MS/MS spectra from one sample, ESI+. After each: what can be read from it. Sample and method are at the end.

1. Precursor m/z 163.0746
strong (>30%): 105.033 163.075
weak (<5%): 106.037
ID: Ion formula C10H11O2+; adduct and structure open. Retention time: 244 s.
Possible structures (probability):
- 0.38 Allyl benzoate, C=CCOC(=O)c1ccccc1 as [M+H]+
- 0.11 Benzoylacetone, CC(=O)CC(=O)c1ccccc1 as [M+H]+
- 0.06 3-hydroxypropyl benzoate, O=C(OCCCO)c1ccccc1 as [M+H-H2O]+
- 0.45 something else

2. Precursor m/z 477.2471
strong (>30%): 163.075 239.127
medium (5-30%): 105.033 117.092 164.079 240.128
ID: Ion formula C26H37O8+; adduct and structure open. Class: Benzene and substituted derivatives. Retention time: 248 s.

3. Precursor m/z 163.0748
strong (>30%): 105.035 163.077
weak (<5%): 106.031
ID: Ion formula C10H11O2+; adduct and structure open. Retention time: 392 s.
Possible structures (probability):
- 0.38 Allyl benzoate, C=CCOC(=O)c1ccccc1 as [M+H]+
- 0.11 Benzoylacetone, CC(=O)CC(=O)c1ccccc1 as [M+H]+
- 0.06 3-hydroxypropyl benzoate, O=C(OCCCO)c1ccccc1 as [M+H-H2O]+
- 0.45 something else

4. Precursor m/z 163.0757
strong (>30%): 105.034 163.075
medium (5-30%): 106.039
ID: Ion formula C10H11O2+; adduct and structure open. May be an in-source fragment. Retention time: 288 s.

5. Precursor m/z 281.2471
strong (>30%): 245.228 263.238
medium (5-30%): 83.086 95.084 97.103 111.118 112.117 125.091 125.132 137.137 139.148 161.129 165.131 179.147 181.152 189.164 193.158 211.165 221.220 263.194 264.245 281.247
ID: Ion formula C18H33O2+; adduct and structure open. Retention time: 372 s.

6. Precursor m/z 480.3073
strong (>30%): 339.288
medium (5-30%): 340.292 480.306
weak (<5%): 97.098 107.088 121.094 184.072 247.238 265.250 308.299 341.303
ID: lysophosphatidylethanolamine; LPE 18:1; C23H46NO7P; [M+H]+. The chain is known only by its carbons and double bonds. Retention time: 351 s.

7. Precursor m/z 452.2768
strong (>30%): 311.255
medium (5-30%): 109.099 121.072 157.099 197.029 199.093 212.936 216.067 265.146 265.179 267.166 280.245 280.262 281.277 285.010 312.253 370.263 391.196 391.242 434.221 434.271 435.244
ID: Fragments are those of a lysophosphatidylethanolamine. Mass fits LPE 16:1, C21H42NO7P, as [M+H]+. Retention time: 324 s.

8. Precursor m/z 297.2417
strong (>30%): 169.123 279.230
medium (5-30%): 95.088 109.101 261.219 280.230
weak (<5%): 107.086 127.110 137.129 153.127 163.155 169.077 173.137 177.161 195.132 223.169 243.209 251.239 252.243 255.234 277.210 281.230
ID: Ion formula C18H33O3+; adduct and structure open. Retention time: 380 s.

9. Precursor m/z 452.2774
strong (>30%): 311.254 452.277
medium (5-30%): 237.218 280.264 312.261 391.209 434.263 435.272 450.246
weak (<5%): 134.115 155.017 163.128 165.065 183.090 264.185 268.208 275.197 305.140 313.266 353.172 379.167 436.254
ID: [M+H]+ of LPE 16:1, C21H42NO7P (rule-based lipid annotation). Double-bond position and branching are not determined. Retention time: 323 s.

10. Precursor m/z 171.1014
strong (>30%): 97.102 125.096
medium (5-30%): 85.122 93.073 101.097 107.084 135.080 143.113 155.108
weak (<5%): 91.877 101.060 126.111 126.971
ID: Ion formula C9H15O3+; adduct and structure open. Retention time: 187 s.

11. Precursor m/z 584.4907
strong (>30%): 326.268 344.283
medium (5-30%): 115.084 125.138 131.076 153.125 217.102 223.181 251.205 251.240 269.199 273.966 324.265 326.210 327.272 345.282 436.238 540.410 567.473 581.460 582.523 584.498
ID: Unassigned. Retention time: 544 s.

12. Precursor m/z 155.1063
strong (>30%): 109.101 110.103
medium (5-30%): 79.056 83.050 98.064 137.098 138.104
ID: C9H15O2+; most likely C9H14O2 as [M+H]+. No structure assigned. Retention time: 261 s.
Possible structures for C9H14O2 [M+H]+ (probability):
- 0.32 CC1=C(O)C(=O)CC(C)(C)C1
- 0.04 3,5-dimethylhepta-2,6-dienoic acid, C=CC(C)CC(C)=CC(=O)O
- 0.64 something else

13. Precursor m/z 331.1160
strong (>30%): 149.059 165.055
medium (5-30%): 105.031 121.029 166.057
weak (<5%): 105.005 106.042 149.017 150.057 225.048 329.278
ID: C18H19O6+; most likely C18H18O6 as [M+H]+. No structure assigned. Class: Benzene and substituted derivatives. Retention time: 336 s.
Possible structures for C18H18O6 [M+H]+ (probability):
- 0.17 O=C(OCCOCCOC(=O)c1ccc(O)cc1)c1ccccc1 (in silico)
- 0.06 O=C(OCCOCCOC(=O)c1ccccc1O)c1ccccc1 (in silico)
- 0.77 something else

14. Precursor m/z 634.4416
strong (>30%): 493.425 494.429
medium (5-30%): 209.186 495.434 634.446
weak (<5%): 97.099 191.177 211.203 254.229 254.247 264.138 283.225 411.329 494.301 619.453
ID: [M+H]+ of PE 28:1, C33H64NO8P (rule-based lipid annotation). Retention time: 490 s.

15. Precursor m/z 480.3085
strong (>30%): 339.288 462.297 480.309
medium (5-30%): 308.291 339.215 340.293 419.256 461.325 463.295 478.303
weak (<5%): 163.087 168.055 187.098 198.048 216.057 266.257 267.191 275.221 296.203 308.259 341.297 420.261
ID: Lipid: LPE 18:1 (C23H46NO7P, [M+H]+). The chain is known only by its carbons and double bonds. Retention time: 356 s.

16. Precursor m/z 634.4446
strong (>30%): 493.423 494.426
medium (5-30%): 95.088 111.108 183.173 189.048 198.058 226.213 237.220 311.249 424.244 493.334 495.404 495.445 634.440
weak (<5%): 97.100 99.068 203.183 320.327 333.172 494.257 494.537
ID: Lipid: PE 28:1 (C33H64NO8P, [M+H]+). Sum composition; the individual chains are not resolved. Retention time: 489 s.

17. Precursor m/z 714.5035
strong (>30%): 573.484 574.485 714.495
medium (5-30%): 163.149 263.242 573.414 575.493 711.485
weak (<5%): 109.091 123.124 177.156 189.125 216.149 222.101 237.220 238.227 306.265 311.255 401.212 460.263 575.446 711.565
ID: phosphatidylethanolamine; PE 34:3; C39H72NO8P; [M+H]+. Retention time: 594 s.

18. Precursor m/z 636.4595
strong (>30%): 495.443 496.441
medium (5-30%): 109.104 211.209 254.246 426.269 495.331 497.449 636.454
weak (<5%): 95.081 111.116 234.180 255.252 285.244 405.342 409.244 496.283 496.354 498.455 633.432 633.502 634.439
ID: [M+H]+ of PE 28:0, C33H66NO8P (rule-based lipid annotation). Retention time: 520 s.

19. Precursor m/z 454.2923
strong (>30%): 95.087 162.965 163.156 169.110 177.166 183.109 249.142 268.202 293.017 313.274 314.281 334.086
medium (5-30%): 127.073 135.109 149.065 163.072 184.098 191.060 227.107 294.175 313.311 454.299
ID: lysophosphatidylethanolamine; LPE 16:0; C21H44NO7P; [M+H]+. Retention time: 341 s.

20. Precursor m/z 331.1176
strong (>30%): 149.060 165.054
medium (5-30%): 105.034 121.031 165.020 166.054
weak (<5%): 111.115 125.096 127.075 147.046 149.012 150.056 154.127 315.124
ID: C18H19O6+; most likely C18H18O6 as [M+H]+. No structure assigned. Class: Benzene and substituted derivatives. Retention time: 282 s.
Possible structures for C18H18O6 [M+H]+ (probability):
- 0.09 O=C(OCCOCCOC(=O)c1ccc(O)cc1)c1ccccc1 (in silico)
- 0.05 O=C(OCCOCCOC(=O)c1ccccc1O)c1ccccc1 (in silico)
- 0.86 something else

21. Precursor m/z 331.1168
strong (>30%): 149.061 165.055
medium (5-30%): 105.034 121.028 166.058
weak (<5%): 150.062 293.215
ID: C18H19O6+; most likely C18H18O6 as [M+H]+. No structure assigned. Retention time: 276 s.
Possible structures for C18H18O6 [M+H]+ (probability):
- 0.15 O=C(OCCOCCOC(=O)c1ccc(O)cc1)c1ccccc1 (in silico)
- 0.03 O=C(OCCOCCOC(=O)c1ccccc1O)c1ccccc1 (in silico)
- 0.82 something else

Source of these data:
Organism or sample type: Homo sapiens
Mass spectrometer: maXis
Preparation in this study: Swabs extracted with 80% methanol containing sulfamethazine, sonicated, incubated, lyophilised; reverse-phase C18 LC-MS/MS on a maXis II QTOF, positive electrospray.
Run details: extract: 80% methanol; treatment: decomposition of donor body outdoors; method: reverse phase C18, positive ESI, maXis II; clinical group: deceased; material: skin swab
Project: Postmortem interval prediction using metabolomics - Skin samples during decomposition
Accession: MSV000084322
